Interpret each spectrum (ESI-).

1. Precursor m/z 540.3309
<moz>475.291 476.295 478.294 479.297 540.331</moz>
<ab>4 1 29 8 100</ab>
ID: Ion formula C25H51NO9P-; adduct and structure open. Likely class: Glycerophospholipids.

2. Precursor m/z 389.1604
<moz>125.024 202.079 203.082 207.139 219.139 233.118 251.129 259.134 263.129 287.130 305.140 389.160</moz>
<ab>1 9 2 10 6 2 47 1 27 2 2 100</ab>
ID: Peaks explained: 263.129 C15H19O4-, 251.129 C14H19O4-. Ion formula C21H25O7-; adduct and structure open.

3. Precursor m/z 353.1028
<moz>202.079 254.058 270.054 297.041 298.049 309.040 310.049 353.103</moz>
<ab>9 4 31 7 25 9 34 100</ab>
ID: Fragment formulas: 309.040 C17H9O6-, 297.041 C16H9O6-. Ion C20H17O6-, likely [M-H]- of C20H18O6; structure open.

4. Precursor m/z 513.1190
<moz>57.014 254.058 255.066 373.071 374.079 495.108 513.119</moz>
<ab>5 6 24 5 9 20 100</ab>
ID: Main product ions: 495.108 C29H19O8-, 373.071 C22H13O6-, 255.066 C15H11O4-. C29H21O9- fits the precursor and fragments; [M-H]- of C29H22O9. Structure not assigned.

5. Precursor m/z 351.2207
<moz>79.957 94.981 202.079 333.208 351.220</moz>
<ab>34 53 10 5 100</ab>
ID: Ion C17H35O5S-, likely [M-H]- of C17H36O5S; structure open.
Possible structures for C17H36O5S [M-H]- (probability): 0.08 CCCCCCCCCCCCCCOCC(O)CS(=O)(=O)O (in silico); 0.07 CCCCCCCCCCCCCCC(O)C(O)CS(=O)(=O)O (in silico); 0.85 something else

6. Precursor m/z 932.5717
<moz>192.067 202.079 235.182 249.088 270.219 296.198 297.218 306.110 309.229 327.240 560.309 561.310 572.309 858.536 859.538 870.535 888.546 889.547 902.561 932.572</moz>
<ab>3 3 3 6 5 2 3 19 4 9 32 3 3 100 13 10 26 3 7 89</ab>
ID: Fragment formulas: 902.561 C46H76N7O11-, 888.546 C45H74N7O11-, 870.535 C45H72N7O10-, 858.536 C44H72N7O10-, 327.240 C16H31N4O3-, 306.110 C14H16N3O5-. Ion formula C47H78N7O12-; adduct and structure open.

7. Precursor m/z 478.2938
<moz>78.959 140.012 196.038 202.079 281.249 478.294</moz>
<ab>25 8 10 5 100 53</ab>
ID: Main product ions: 281.249 C18H33O2-, 78.959 O3P-. Lipid: LPE 18:1 (C23H46NO7P, [M-H]-). Double-bond position and branching are not determined.

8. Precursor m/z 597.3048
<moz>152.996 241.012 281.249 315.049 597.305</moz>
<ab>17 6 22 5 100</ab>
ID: Assigned ions: 281.249 C18H33O2-, 152.996 C3H6O5P-. Ion formula C27H50O12P-; adduct and structure open. Likely class: Glycerophospholipids.

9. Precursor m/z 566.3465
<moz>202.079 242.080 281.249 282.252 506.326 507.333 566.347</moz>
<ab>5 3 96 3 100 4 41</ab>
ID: Fragment formulas: 506.326 C25H49NO7P-, 281.249 C18H33O2-. lysophosphatidylcholine; LPC 18:1; C26H52NO7P; [M+HCOO]-. Double-bond position and branching are not determined.

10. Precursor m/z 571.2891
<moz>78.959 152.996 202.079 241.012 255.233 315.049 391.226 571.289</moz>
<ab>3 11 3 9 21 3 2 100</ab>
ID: Fragments: 255.233 C16H31O2-, 241.012 C6H10O8P-, 152.996 C3H6O5P-. Lipid: LPI 16:0 (C25H49O12P, [M-H]-). Branching and the place of the chain on the backbone are not determined.

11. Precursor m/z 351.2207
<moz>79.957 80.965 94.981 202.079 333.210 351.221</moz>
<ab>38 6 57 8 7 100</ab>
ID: Peaks explained: 333.210 C17H33O4S-, 94.981 CH3O3S-, 80.965 HO3S-. Ion C17H35O5S-, likely [M-H]- of C17H36O5S; structure open.
Possible structures for C17H36O5S [M-H]- (probability): 0.08 CCCCCCCCCCCCCCOCC(O)CS(=O)(=O)O (in silico); 0.07 CCCCCCCCCCCCCCC(O)C(O)CS(=O)(=O)O (in silico); 0.85 something else

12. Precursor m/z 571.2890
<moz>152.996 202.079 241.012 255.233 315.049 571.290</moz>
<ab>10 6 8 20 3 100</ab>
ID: Main product ions: 315.049 C9H16O10P-, 255.233 C16H31O2-, 241.012 C6H10O8P-, 152.996 C3H6O5P-. lysophosphatidylinositol; LPI 16:0; C25H49O12P; [M-H]-.

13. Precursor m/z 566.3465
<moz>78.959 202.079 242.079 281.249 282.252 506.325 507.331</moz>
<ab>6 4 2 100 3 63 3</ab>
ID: Main product ions: 506.325 C25H49NO7P-, 281.249 C18H33O2-, 78.959 O3P-. Fragments are those of a lysophosphatidylcholine. Mass fits LPC 18:1, C26H52NO7P, as [M+HCOO]-.

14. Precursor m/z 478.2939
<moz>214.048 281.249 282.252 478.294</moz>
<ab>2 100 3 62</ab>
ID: Ion C23H45NO7P-, likely [M-H]- of C23H46NO7P; structure open. Likely class: Glycerophospholipids.

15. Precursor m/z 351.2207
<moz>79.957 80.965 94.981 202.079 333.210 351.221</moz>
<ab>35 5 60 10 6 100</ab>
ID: Assigned ions: 333.210 C17H33O4S-, 94.981 CH3O3S-, 80.965 HO3S-. Ion C17H35O5S-, likely [M-H]- of C17H36O5S; structure open.
Possible structures for C17H36O5S [M-H]- (probability): 0.08 CCCCCCCCCCCCCCOCC(O)CS(=O)(=O)O (in silico); 0.07 CCCCCCCCCCCCCCC(O)C(O)CS(=O)(=O)O (in silico); 0.85 something else

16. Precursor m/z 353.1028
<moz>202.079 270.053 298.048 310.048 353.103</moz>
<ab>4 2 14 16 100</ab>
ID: Ion C20H17O6-, likely [M-H]- of C20H18O6; structure open.

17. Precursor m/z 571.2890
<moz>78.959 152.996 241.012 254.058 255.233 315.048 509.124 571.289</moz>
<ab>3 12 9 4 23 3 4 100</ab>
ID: Main product ions: 255.233 C16H31O2-, 241.012 C6H10O8P-, 152.996 C3H6O5P-. Level 3: LPI 16:0 | C25H49O12P | [M-H]-. The spectrum gives chain length, not branching or attachment site.

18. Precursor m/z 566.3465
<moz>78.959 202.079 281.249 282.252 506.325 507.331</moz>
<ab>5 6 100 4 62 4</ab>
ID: Peaks explained: 506.325 C25H49NO7P-, 281.249 C18H33O2-, 78.959 O3P-. LPC 18:1, C26H52NO7P, [M+HCOO]-; lysophosphatidylcholine by its class-specific fragments.

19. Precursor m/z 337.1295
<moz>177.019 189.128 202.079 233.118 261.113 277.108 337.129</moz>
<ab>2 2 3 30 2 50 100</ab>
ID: Peaks explained: 277.108 C15H17O5-, 261.113 C15H17O4-, 233.118 C14H17O3-, 177.019 C9H5O4-. Ion formula C17H21O7-; adduct and structure open.

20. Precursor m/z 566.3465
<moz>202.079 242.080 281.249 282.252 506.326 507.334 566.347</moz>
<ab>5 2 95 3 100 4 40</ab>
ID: Main product ions: 506.326 C25H49NO7P-, 281.249 C18H33O2-. Fragments are those of a lysophosphatidylcholine. Mass fits LPC 18:1, C26H52NO7P, as [M+HCOO]-.

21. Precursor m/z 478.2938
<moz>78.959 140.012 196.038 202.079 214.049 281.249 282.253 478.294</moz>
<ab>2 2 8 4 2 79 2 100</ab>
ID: Main product ions: 281.249 C18H33O2-, 196.038 C5H11NO5P-. [M-H]- of LPE 18:1, C23H46NO7P (rule-based lipid annotation).

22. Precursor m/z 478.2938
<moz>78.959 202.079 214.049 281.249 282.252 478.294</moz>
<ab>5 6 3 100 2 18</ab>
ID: Fragment formulas: 281.249 C18H33O2-, 78.959 O3P-. Lipid: LPE 18:1 (C23H46NO7P, [M-H]-).

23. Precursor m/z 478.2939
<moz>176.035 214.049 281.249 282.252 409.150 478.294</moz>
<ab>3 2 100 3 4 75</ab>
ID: lysophosphatidylethanolamine; LPE 18:1; C23H46NO7P; [M-H]-. The chain is known only by its carbons and double bonds.

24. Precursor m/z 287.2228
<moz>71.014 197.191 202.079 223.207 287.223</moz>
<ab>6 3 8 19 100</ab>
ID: Peaks explained: 223.207 C15H27O-, 197.191 C13H25O-, 71.014 C3H3O2-. Ion formula C16H31O4-; adduct and structure open.

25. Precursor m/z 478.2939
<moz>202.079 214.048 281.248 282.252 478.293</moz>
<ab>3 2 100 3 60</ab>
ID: Ion C23H45NO7P-, likely [M-H]- of C23H46NO7P; structure open. Likely class: Glycerophospholipids.
